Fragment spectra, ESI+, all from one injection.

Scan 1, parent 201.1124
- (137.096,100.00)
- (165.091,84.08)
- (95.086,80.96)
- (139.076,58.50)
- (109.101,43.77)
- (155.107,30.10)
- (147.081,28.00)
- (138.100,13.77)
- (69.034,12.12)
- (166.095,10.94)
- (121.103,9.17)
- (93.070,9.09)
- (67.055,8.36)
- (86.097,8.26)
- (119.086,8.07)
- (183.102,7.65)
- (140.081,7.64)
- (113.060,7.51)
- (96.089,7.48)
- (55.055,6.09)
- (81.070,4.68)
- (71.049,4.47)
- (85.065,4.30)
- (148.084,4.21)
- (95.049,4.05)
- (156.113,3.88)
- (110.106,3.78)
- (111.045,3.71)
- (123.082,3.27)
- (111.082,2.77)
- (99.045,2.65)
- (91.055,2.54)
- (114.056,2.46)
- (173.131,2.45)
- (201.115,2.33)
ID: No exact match. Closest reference: Azelaic acid, O=C(O)CCCCCCCC(=O)O ([M+H]+ 189.1121), shifted by +12.0000 (+C). That gives C10H16O4 ([M+H]+). The link is tentative. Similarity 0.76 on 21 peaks. RT = 2.3 min.
Peaks: m/z 55.055 C4H7+ loss of C6H10O4; m/z 67.055 C5H7+ loss of C5H10O4; m/z 69.034 C4H5O+ loss of C6H12O3; m/z 71.049 C4H7O+ loss of C6H10O3; m/z 81.070 C6H9+ loss of C4H8O4; m/z 85.065 C5H9O+ loss of C5H8O3; m/z 91.055 C7H7+ loss of C3H10O4; m/z 93.070 C7H9+ loss of C3H8O4; m/z 95.049 C6H7O+ loss of C4H10O3; m/z 95.086 C7H11+ loss of C3H6O4; m/z 99.045 C5H7O2+ loss of C5H10O2; m/z 109.101 C8H13+ loss of C2H4O4; m/z 119.086 C9H11+ loss of CH6O4; m/z 137.096 C9H13O+ loss of CH2O2 + H2O; m/z 147.081 C10H11O+ loss of 3 H2O; m/z 155.107 C9H15O2+ loss of CH2O2; m/z 165.091 C10H13O2+ loss of 2 H2O; m/z 183.102 C10H15O3+ loss of H2O

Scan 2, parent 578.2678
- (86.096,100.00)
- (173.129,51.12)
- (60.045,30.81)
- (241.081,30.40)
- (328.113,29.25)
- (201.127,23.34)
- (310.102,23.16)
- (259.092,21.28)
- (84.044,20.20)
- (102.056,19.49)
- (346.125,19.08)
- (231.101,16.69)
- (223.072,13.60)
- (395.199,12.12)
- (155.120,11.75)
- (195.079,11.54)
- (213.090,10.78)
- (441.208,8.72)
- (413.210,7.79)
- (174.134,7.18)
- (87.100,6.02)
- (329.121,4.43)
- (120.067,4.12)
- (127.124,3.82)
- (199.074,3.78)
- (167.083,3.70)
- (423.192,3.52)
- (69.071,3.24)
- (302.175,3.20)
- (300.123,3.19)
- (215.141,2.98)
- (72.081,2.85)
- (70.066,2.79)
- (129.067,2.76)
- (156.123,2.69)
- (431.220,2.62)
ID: C23H40N5O12+; most likely C23H39N5O12 as [M+H]+. No structure assigned. Confidence 0.95. RT = 1.1 min.
Candidates for C23H39N5O12 [M+H]+, with the chance of each: CCC(C)C(NC(=O)C(CO)NC(=O)C(CCC(=O)O)NC(=O)C(N)CCC(=O)O)C(=O)NC(C(=O)O)C(C)O (in silico) 0.10; other 0.90
Peaks: m/z 60.045 C2H6NO+; m/z 84.044 C4H6NO+; m/z 86.096 C5H12N+; m/z 102.056 C4H8NO2+; m/z 120.067 C4H10NO3+; m/z 173.129 C8H17N2O2+; m/z 201.127 C14H17O+; m/z 223.072 C10H11N2O4+; m/z 231.101 C14H15O3+; m/z 241.081 C10H13N2O5+; m/z 259.092 C10H15N2O6+; m/z 328.113 C13H18N3O7+; m/z 346.125 C13H20N3O8+; m/z 413.210 C16H33N2O10+ loss of C7H7N3O2; m/z 441.208 C17H33N2O11+ loss of C6H7N3O

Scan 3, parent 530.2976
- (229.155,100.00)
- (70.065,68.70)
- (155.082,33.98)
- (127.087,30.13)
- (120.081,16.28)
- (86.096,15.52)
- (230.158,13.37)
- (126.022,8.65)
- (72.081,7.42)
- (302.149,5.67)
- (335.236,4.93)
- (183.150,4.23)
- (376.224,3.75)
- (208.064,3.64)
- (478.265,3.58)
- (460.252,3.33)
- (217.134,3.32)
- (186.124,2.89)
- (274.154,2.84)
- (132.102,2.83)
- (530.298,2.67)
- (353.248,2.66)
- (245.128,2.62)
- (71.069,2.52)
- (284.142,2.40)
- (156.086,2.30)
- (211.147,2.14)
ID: C27H40N5O6+; most likely C27H39N5O6 as [M+H]+. No structure assigned. Confidence 0.97. RT = 2.9 min.
Candidates for C27H39N5O6 [M+H]+, with the chance of each: CCC(C)C(NC(=O)C1CCCN1C(=O)C(Cc1ccccc1)NC(=O)C1CCCN1C(=O)CN)C(=O)O 0.49; CC(C)CC(NC(=O)C1CCCN1C(=O)C(Cc1ccccc1)NC(=O)C1CCCN1C(=O)CN)C(=O)O 0.21; other 0.30
Peaks: m/z 70.065 C4H8N+; m/z 72.081 C4H10N+; m/z 86.096 C5H12N+; m/z 120.081 C8H10N+; m/z 127.087 C6H11N2O+; m/z 155.082 C7H11N2O2+; m/z 183.150 C10H19N2O+; m/z 229.155 C11H21N2O3+; m/z 302.149 C16H20N3O3+; m/z 335.236 C24H31O+ loss of C3H9N5O5; m/z 530.298 C27H40N5O6+ (precursor)

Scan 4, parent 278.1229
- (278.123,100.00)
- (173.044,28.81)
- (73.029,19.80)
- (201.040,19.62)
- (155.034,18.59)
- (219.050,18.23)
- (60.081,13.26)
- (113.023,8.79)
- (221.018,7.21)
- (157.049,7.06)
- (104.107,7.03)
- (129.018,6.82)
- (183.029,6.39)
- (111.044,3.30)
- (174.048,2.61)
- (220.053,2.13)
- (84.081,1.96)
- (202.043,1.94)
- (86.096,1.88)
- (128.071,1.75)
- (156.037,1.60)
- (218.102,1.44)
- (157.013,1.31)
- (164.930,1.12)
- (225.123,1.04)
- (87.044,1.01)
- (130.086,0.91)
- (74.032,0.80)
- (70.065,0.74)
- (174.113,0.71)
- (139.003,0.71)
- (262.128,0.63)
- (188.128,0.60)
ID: Ion formula C11H20NO7+; adduct and structure open. Confidence 0.91. RT = 0.3 min.
Candidates for C11H20NO7 [M]+, with the chance of each: C[N+](C)(C)CCOC(=O)CC(O)(CC(=O)O)C(=O)O 0.30; C[N+](C)(C)CCOC(=O)C(O)(CC(=O)O)CC(=O)O 0.26; C[N+](C)(C)CCOC(=O)CC(C(=O)O)C(O)C(=O)O 0.06; C[N+](C)(C)CCOC(=O)C(O)C(CC(=O)O)C(=O)O 0.05; other 0.33
Peaks: m/z 60.081 C3H10N+; m/z 73.029 C3H5O2+; m/z 84.081 C5H10N+ loss of C6H10O7; m/z 86.096 C5H12N+ loss of C6H8O7; m/z 104.107 C5H14NO+ loss of C6H6O6; m/z 111.044 C6H7O2+ loss of C5H13NO5; m/z 113.023 C5H5O3+ loss of C6H15NO4; m/z 128.071 C6H10NO2+ loss of C5H10O5; m/z 129.018 C5H5O4+ loss of C6H15NO3; m/z 157.049 C7H9O4+ loss of C4H11NO3; m/z 173.044 C7H9O5+ loss of C4H11NO2; m/z 183.029 C8H7O5+ loss of C3H13NO2; m/z 201.040 C8H9O6+ loss of C3H11NO; m/z 218.102 C9H16NO5+ loss of C2H4O2; m/z 219.050 C8H11O7+ loss of C3H9N; m/z 278.123 C11H20NO7+ (precursor)

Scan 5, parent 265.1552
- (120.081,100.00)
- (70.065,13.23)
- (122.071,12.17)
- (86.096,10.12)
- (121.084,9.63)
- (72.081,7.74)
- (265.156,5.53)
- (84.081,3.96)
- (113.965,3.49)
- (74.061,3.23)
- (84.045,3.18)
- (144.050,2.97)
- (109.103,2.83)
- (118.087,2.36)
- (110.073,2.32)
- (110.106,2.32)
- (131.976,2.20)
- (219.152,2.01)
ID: [M+H]+ of C14H20N2O3. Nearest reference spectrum Phenylalanylvaline, C(NC(=O)C(N)Cc1ccccc1)(C(=O)O)C(C)C; the fit is partial, so an isomer is as likely. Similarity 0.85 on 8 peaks. RT = 1.5 min.
Peaks: m/z 70.065 C4H8N+ loss of C10H13NO3; m/z 72.081 C4H10N+ loss of C10H11NO3; m/z 74.061 C3H8NO+ loss of C11H13NO2; m/z 84.045 C4H6NO+ loss of C10H15NO2; m/z 84.081 C5H10N+ loss of C9H11NO3; m/z 86.096 C5H12N+ loss of C9H9NO3; m/z 118.087 C5H12NO2+ loss of C9H9NO; m/z 120.081 C8H10N+ loss of C6H11NO3; m/z 265.156 C14H21N2O3+ (precursor)

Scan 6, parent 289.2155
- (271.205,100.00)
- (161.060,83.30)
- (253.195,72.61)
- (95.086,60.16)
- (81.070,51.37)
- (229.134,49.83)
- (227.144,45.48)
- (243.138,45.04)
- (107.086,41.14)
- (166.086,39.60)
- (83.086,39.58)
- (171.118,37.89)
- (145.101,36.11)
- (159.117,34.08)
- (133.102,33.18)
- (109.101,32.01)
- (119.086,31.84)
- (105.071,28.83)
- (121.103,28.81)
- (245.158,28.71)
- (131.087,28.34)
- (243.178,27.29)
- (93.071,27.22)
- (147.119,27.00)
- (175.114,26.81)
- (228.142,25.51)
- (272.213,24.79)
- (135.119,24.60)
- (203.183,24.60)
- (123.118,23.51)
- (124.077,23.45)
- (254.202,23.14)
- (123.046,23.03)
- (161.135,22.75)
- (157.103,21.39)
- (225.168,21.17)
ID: Precursor ion composition C19H29O2+; no structure assigned. RT = 3.2 min.
Peaks: m/z 81.070 C6H9+; m/z 83.086 C6H11+; m/z 93.071 C7H9+ loss of C12H20O2; m/z 95.086 C7H11+ loss of C12H18O2; m/z 105.071 C8H9+ loss of C11H20O2; m/z 107.086 C8H11+ loss of C11H18O2; m/z 109.101 C8H13+ loss of C11H16O2; m/z 119.086 C9H11+ loss of C10H18O2; m/z 133.102 C10H13+ loss of C9H16O2; m/z 145.101 C11H13+ loss of C8H16O2; m/z 159.117 C12H15+ loss of C7H14O2; m/z 161.060 C10H9O2+ loss of C9H20; m/z 171.118 C13H15+ loss of C6H14O2; m/z 227.144 C16H19O+ loss of C3H10O; m/z 253.195 C19H25+ loss of 2 H2O; m/z 271.205 C19H27O+ loss of H2O; m/z 272.213 C19H28O+•

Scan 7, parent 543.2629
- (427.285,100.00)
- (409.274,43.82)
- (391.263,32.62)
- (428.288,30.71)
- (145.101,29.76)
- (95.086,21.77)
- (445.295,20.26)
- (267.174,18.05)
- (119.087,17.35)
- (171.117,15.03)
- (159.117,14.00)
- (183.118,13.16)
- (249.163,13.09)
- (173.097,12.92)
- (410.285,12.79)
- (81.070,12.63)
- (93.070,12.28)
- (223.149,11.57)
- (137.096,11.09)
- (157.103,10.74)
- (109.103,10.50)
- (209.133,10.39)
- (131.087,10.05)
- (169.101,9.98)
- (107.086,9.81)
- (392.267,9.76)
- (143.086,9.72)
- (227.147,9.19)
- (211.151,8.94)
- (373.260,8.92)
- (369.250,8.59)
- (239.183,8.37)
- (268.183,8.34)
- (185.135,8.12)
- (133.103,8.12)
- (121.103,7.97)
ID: Ion formula C27H43O9S+; adduct and structure open. Confidence 0.92. RT = 3.7 min.
Peaks: m/z 81.070 C6H9+; m/z 93.070 C7H9+; m/z 95.086 C7H11+; m/z 107.086 C8H11+; m/z 109.103 C8H13+; m/z 137.096 C9H13O+; m/z 143.086 C11H11+; m/z 145.101 C11H13+; m/z 159.117 C12H15+; m/z 169.101 C13H13+; m/z 171.117 C13H15+; m/z 173.097 C12H13O+; m/z 183.118 C14H15+; m/z 185.135 C11H21S+; m/z 209.133 C16H17+; m/z 211.151 C13H23S+; m/z 223.149 C17H19+; m/z 227.147 C13H23OS+; m/z 239.183 C15H27S+; m/z 249.163 C19H21+; m/z 267.174 C19H23O+; m/z 369.250 C17H37O8+ loss of C10H6OS; m/z 373.260 C20H37O6+ loss of C7H6O3S; m/z 410.285 C24H42O3S+•; m/z 427.285 C24H43O4S+ loss of C3O5; m/z 445.295 C27H41O5+ loss of H2O4S

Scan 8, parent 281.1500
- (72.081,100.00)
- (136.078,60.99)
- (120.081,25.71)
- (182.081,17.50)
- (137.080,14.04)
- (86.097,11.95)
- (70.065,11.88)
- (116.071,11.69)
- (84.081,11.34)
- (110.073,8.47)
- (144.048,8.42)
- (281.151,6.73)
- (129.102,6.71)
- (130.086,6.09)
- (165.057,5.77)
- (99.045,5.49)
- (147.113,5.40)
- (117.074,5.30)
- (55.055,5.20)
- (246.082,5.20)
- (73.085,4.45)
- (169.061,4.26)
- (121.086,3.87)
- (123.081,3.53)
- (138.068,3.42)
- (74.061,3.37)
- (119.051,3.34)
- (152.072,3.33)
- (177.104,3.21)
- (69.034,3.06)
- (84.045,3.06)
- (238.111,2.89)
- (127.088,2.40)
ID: C14H21N2O4+; most likely C14H20N2O4 as [M+H]+. No structure assigned. Confidence 0.96. RT = 0.7 min.
Candidates for C14H20N2O4 [M+H]+, with the chance of each: Val-Tyr, CC(C)C(N)C(=O)NC(Cc1ccc(O)cc1)C(=O)O 0.17; Tyrosyl-Valine, CC(C)C(NC(=O)C(N)Cc1ccc(O)cc1)C(=O)O 0.04; other 0.79
Peaks: m/z 55.055 C4H7+; m/z 70.065 C4H8N+; m/z 72.081 C4H10N+; m/z 84.081 C5H10N+ loss of C9H11NO4; m/z 86.097 C5H12N+ loss of C9H9NO4; m/z 99.045 C5H7O2+ loss of C9H14N2O2; m/z 116.071 C5H10NO2+ loss of C9H11NO2; m/z 120.081 C8H10N+ loss of C6H11NO4; m/z 129.102 C6H13N2O+ loss of C8H8O3; m/z 130.086 C6H12NO2+ loss of C8H9NO2; m/z 147.113 C6H15N2O2+ loss of C8H6O2; m/z 169.061 C7H9N2O3+ loss of C7H12O; m/z 182.081 C9H12NO3+ loss of C5H9NO; m/z 281.151 C14H21N2O4+ (precursor)

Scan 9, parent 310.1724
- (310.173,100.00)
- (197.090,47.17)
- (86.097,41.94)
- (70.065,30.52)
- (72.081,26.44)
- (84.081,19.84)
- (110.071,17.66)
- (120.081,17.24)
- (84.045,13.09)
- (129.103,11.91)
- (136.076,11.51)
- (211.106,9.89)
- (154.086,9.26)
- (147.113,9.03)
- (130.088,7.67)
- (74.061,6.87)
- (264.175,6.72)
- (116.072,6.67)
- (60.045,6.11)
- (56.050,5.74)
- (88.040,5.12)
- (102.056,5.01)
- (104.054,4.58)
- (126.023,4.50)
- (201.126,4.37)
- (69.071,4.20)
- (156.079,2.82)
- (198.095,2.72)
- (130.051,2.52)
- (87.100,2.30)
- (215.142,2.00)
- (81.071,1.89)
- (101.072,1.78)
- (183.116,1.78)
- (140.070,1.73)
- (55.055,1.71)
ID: C13H25N3NaO4+; most likely C13H25N3O4 as [M+Na]+. No structure assigned. Confidence 0.91. RT = 1.8 min.
Peaks: m/z 56.050 C3H6N+; m/z 60.045 C2H6NO+; m/z 69.071 C5H9+; m/z 70.065 C4H8N+; m/z 72.081 C4H10N+; m/z 74.061 C3H8NO+; m/z 81.071 C6H9+; m/z 84.045 C4H6NO+; m/z 84.081 C5H10N+; m/z 86.097 C5H12N+; m/z 88.040 C3H6NO2+; m/z 102.056 C4H8NO2+; m/z 110.071 C5H8N3+; m/z 116.072 C5H10NO2+ loss of C8H15N2NaO2; m/z 120.081 C8H10N+ loss of C5H15N2NaO4; m/z 129.103 C6H13N2O+ loss of C7H12NNaO3; m/z 136.076 C8H10NO+ loss of C5H15N2NaO3; m/z 147.113 C6H15N2O2+ loss of C7H10NNaO2; m/z 154.086 C8H12NO2+ loss of C5H13N2NaO2; m/z 197.090 C7H14N2NaO3+ loss of C6H11NO; m/z 201.126 C12H18NaO+ loss of CH7N3O3; m/z 211.106 C8H16N2NaO3+ loss of C5H9NO; m/z 310.173 C13H25N3NaO4+ (precursor)

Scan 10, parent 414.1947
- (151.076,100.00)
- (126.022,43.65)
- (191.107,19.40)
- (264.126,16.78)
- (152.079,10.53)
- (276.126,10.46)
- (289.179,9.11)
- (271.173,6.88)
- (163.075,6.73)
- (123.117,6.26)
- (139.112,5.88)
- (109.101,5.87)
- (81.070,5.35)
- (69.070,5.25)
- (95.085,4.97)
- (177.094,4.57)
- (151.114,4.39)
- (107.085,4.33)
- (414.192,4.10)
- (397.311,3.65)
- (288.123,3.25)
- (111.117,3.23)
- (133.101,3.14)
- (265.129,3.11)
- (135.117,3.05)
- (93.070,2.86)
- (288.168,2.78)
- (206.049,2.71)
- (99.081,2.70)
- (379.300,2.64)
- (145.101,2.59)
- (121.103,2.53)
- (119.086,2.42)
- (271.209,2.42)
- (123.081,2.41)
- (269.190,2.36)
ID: C20H32NO6S+; most likely C20H31NO6S as [M+H]+. No structure assigned. Confidence 0.93. RT = 3.5 min.
Candidates for C20H31NO6S [M+H]+, with the chance of each: Cc1c(O)cc2c(c1C)OC(C)(CCCC(C)C(=O)NCCS(=O)(=O)O)CC2 (in silico) 0.19; other 0.81
Peaks: m/z 69.070 C5H9+; m/z 81.070 C6H9+; m/z 95.085 C7H11+; m/z 107.085 C8H11+; m/z 109.101 C8H13+; m/z 123.117 C9H15+; m/z 126.022 C2H8NO3S+; m/z 139.112 C9H15O+; m/z 151.076 C9H11O2+; m/z 163.075 C10H11O2+; m/z 177.094 C8H17O2S+; m/z 191.107 C12H15O2+; m/z 264.126 C11H22NO4S+ loss of C9H10O2; m/z 271.173 C15H27O2S+ loss of C5H5NO4; m/z 276.126 C12H22NO4S+ loss of C8H10O2; m/z 289.179 C18H25O3+ loss of C2H7NO3S; m/z 414.192 C20H32NO6S+ (precursor)

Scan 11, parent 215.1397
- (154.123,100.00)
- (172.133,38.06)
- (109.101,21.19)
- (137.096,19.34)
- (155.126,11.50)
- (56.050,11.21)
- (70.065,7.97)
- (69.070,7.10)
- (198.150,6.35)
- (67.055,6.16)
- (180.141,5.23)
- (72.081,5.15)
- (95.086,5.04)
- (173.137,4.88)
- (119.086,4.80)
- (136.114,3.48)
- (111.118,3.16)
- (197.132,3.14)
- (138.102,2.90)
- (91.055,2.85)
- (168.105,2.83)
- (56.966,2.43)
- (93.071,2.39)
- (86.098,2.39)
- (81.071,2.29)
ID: Ion formula C10H19N2O3+; adduct and structure open. Possibly formed in the source. Confidence 1.00. RT = 2.3 min.
Peaks: m/z 56.050 C3H6N+ loss of C7H13NO3; m/z 67.055 C5H7+ loss of C5H12N2O3; m/z 69.070 C5H9+ loss of C5H10N2O3; m/z 70.065 C4H8N+ loss of C6H11NO3; m/z 72.081 C4H10N+ loss of C6H9NO3; m/z 95.086 C7H11+ loss of C3H8N2O3; m/z 109.101 C8H13+ loss of C2H6N2O3; m/z 119.086 C9H11+ loss of CH8N2O3; m/z 137.096 C9H13O+ loss of CH6N2O2; m/z 154.123 C9H16NO+ loss of CH3NO2; m/z 172.133 C9H18NO2+ loss of HNCO

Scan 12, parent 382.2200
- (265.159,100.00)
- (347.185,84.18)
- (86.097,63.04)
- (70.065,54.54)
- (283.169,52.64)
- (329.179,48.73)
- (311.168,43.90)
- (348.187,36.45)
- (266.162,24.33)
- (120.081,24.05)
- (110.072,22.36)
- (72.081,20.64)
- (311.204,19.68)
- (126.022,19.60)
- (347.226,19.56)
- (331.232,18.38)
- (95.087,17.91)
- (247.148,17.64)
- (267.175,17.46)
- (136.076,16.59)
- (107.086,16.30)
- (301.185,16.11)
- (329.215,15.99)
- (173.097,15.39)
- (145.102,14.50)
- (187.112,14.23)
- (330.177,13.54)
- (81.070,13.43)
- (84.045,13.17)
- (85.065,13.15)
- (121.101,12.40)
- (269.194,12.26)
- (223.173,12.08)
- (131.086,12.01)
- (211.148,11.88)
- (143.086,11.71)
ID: Ion formula C20H32NO6+; adduct and structure open. Confidence 0.91. RT = 2.5 min.
Peaks: m/z 81.070 C6H9+; m/z 85.065 C5H9O+; m/z 95.087 C7H11+; m/z 107.086 C8H11+; m/z 121.101 C9H13+; m/z 131.086 C10H11+; m/z 143.086 C11H11+; m/z 145.102 C11H13+; m/z 173.097 C12H13O+; m/z 187.112 C13H15O+ loss of C7H17NO5; m/z 247.148 C19H19+ loss of CH13NO6; m/z 265.159 C19H21O+ loss of CH11NO5; m/z 267.175 C19H23O+ loss of CH9NO5; m/z 283.169 C19H23O2+ loss of CH9NO4; m/z 347.185 C20H27O5+ loss of H2O + NH3

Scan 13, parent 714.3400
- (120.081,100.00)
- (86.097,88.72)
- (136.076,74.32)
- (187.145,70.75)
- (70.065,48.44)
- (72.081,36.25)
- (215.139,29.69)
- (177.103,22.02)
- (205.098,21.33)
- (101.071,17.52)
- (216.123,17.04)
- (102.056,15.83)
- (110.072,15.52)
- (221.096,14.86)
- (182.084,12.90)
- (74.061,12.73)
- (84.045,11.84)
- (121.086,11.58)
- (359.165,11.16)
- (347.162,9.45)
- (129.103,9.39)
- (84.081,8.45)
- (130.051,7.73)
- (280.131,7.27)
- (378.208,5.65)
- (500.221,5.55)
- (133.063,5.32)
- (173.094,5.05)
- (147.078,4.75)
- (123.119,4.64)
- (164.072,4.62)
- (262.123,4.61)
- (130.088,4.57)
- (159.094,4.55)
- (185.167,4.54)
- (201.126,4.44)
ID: C34H48N7O10+; most likely C34H47N7O10 as [M+H]+. No structure assigned. Likely class: Polypeptides. Confidence 0.96. RT = 2.7 min.
Candidates for C34H47N7O10 [M+H]+, with the chance of each: CC(C)CC(NC(=O)C(N)C(C)O)C(=O)NC(Cc1ccc(O)cc1)C(=O)NCC(=O)NC(Cc1ccccc1)C(=O)NC(CC(N)=O)C(=O)O (in silico) 0.17; other 0.83
Peaks: m/z 70.065 C4H8N+; m/z 72.081 C4H10N+; m/z 74.061 C3H8NO+; m/z 84.045 C4H6NO+; m/z 84.081 C5H10N+; m/z 86.097 C5H12N+; m/z 101.071 C4H9N2O+; m/z 102.056 C4H8NO2+; m/z 120.081 C8H10N+; m/z 129.103 C6H13N2O+; m/z 130.051 C5H8NO3+; m/z 136.076 C8H10NO+; m/z 164.072 C9H10NO2+; m/z 177.103 C10H13N2O+; m/z 182.084 C12H10N2+•; m/z 187.145 C9H19N2O2+; m/z 205.098 C11H13N2O2+; m/z 215.139 C10H19N2O3+; m/z 221.096 C16H13O+; m/z 262.123 C18H16NO+

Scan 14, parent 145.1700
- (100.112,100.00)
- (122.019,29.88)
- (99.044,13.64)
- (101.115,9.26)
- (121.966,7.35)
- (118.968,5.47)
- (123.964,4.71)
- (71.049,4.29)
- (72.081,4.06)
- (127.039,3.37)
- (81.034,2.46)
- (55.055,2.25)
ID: C8H21N2+; most likely C8H20N2 as [M+H]+. No structure assigned. Confidence 0.96. RT = 0.1 min.
Peaks: m/z 72.081 C4H10N+ loss of C4H11N; m/z 100.112 C6H14N+ loss of C2H7N

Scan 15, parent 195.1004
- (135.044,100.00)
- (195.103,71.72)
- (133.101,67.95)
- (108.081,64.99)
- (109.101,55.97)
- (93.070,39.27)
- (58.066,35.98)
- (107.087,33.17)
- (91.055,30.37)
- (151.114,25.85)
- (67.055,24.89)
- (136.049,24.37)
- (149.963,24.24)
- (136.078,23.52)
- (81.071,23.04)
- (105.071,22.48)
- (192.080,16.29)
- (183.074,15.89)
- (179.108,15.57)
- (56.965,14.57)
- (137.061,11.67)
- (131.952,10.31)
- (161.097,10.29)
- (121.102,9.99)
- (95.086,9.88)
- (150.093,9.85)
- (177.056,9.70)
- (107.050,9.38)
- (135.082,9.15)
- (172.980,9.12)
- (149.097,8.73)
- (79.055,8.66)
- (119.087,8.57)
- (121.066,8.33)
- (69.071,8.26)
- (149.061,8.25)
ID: Ion formula C11H15O3+; adduct and structure open. Confidence 0.92. RT = 2.8 min.
Peaks: m/z 67.055 C5H7+ loss of C6H8O3; m/z 69.071 C5H9+ loss of C6H6O3; m/z 79.055 C6H7+ loss of C5H8O3; m/z 81.071 C6H9+ loss of C5H6O3; m/z 91.055 C7H7+ loss of C4H8O3; m/z 93.070 C7H9+ loss of C4H6O3; m/z 95.086 C7H11+ loss of C4H4O3; m/z 105.071 C8H9+ loss of C3H6O3; m/z 107.050 C7H7O+ loss of C4H8O2; m/z 107.087 C8H11+ loss of C3H4O3; m/z 109.101 C8H13+ loss of C3H2O3; m/z 121.066 C8H9O+ loss of C3H6O2; m/z 121.102 C9H13+ loss of C2H2O3; m/z 133.101 C10H13+ loss of CH2O3; m/z 135.044 C8H7O2+ loss of C3H8O; m/z 137.061 C8H9O2+ loss of C3H6O; m/z 195.103 C11H15O3+ (precursor)

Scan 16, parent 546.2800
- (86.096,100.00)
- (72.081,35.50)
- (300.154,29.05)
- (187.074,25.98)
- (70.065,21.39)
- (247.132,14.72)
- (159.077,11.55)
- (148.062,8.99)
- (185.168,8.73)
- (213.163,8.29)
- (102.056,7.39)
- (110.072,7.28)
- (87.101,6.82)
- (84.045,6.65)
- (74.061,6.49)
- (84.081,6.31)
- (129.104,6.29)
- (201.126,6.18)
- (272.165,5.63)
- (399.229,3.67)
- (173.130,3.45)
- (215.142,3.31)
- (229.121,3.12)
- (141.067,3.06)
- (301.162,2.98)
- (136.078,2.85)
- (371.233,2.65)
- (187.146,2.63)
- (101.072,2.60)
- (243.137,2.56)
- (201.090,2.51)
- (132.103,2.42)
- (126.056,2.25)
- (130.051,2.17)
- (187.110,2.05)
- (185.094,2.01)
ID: C23H40N5O10+; most likely C23H39N5O10 as [M+H]+. No structure assigned. Likely class: Carboxylic acids and derivatives. Confidence 0.95. RT = 1.7 min.
Candidates for C23H39N5O10 [M+H]+, with the chance of each: CCC(C)C(NC(=O)C(CCC(=O)O)NC(=O)CN)C(=O)NC(C(=O)NC(CCC(=O)O)C(=O)O)C(C)C (in silico) 0.13; other 0.87
Peaks: m/z 70.065 C4H8N+; m/z 72.081 C4H10N+; m/z 74.061 C3H8NO+; m/z 84.045 C4H6NO+; m/z 84.081 C5H10N+; m/z 86.096 C5H12N+; m/z 102.056 C4H8NO2+; m/z 148.062 C6H6N5+; m/z 159.077 C6H11N2O3+; m/z 213.163 C16H21+; m/z 247.132 C15H19O3+; m/z 272.165 C17H22NO2+; m/z 300.154 C13H22N3O5+

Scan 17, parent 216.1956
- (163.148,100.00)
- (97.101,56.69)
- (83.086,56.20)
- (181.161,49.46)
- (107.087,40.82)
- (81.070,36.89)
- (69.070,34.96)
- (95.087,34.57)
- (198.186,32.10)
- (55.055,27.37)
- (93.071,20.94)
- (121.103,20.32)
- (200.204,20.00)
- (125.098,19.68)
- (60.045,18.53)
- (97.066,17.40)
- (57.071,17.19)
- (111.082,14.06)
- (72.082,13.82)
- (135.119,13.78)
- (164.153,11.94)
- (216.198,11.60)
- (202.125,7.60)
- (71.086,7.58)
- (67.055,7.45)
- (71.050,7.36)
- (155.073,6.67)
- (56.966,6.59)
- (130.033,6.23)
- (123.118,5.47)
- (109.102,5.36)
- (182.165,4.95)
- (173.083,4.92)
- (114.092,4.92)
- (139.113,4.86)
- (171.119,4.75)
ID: Ion formula C12H26NO2+; adduct and structure open. Confidence 1.00. RT = 3.5 min.
Peaks: m/z 55.055 C4H7+ loss of C8H19NO2; m/z 57.071 C4H9+ loss of C8H17NO2; m/z 60.045 C2H6NO+ loss of C10H20O; m/z 67.055 C5H7+ loss of C7H19NO2; m/z 69.070 C5H9+ loss of C7H17NO2; m/z 71.050 C4H7O+ loss of C8H19NO; m/z 71.086 C5H11+ loss of C7H15NO2; m/z 72.082 C4H10N+ loss of C8H16O2; m/z 81.070 C6H9+ loss of C6H17NO2; m/z 83.086 C6H11+ loss of C6H15NO2; m/z 93.071 C7H9+ loss of C5H17NO2; m/z 95.087 C7H11+ loss of C5H15NO2; m/z 97.066 C6H9O+ loss of C6H17NO; m/z 97.101 C7H13+ loss of C5H13NO2; m/z 107.087 C8H11+ loss of C4H15NO2; m/z 109.102 C8H13+ loss of C4H13NO2; m/z 111.082 C7H11O+ loss of C5H15NO; m/z 114.092 C6H12NO+ loss of C6H14O; m/z 123.118 C9H15+ loss of C3H11NO2; m/z 163.148 C12H19+ loss of 2 H2O + NH3; m/z 198.186 C12H24NO+ loss of H2O; m/z 216.198 C12H26NO2+ (precursor)

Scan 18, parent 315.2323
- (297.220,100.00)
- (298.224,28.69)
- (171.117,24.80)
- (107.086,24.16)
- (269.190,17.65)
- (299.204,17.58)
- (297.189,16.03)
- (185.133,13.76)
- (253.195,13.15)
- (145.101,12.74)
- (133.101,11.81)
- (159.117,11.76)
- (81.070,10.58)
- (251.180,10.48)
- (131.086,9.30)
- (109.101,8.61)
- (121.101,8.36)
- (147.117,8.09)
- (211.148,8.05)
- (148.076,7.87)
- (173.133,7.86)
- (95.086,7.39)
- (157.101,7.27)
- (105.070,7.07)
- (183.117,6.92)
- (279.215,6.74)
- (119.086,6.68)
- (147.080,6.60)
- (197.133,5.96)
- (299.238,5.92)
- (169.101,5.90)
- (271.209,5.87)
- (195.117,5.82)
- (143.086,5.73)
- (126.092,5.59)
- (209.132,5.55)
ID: Ion formula C21H31O2+; adduct and structure open. Confidence 1.00. RT = 2.9 min.
Candidates, with the chance of each: 16-Dehydropregnenolone, CC(=O)C1=CCC2C3CC=C4CC(O)CCC4(C)C3CCC12C as [M+H]+ 0.16; 3alpha-Hydroxytibolone, C#CC1(O)CCC2C3C(C)CC4=C(CCC(O)C4)C3CCC21C as [M+H]+ 0.15; 17alpha-hydroxypregnenolone, CC(=O)C1(O)CCC2C3CC=C4CC(O)CCC4(C)C3CCC21C as [M+H-H2O]+ 0.07; C=C1CCC(O)CC1=CC=C1CCCC2(C)C(C(C)=O)CCC12 as [M+H]+ 0.03; other 0.59
Peaks: m/z 81.070 C6H9+; m/z 95.086 C7H11+; m/z 105.070 C8H9+; m/z 107.086 C8H11+; m/z 109.101 C8H13+; m/z 119.086 C9H11+ loss of C12H20O2; m/z 121.101 C9H13+ loss of C12H18O2; m/z 131.086 C10H11+ loss of C11H20O2; m/z 133.101 C10H13+ loss of C11H18O2; m/z 143.086 C11H11+ loss of C10H20O2; m/z 145.101 C11H13+ loss of C10H18O2; m/z 147.080 C10H11O+ loss of C11H20O; m/z 147.117 C11H15+ loss of C10H16O2; m/z 157.101 C12H13+ loss of C9H18O2; m/z 159.117 C12H15+ loss of C9H16O2; m/z 169.101 C13H13+ loss of C8H18O2; m/z 171.117 C13H15+ loss of C8H16O2; m/z 173.133 C13H17+ loss of C8H14O2; m/z 183.117 C14H15+ loss of C7H16O2; m/z 185.133 C14H17+ loss of C7H14O2; m/z 197.133 C15H17+ loss of C6H14O2; m/z 211.148 C16H19+ loss of C5H12O2; m/z 251.180 C19H23+ loss of C2H8O2; m/z 253.195 C19H25+ loss of C2H6O2; m/z 269.190 C19H25O+ loss of C2H6O; m/z 297.220 C21H29O+ loss of H2O

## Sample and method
Sample origin: Mus musculus
Instrument: Q Exactive
Time: age 10.5 weeks
Health: healthy
Genotype: Ldlr knockout
Material: feces
Treatment: air (control)
Medium: high-fat diet
Method: RPLC positive mode Q Exactive
Study: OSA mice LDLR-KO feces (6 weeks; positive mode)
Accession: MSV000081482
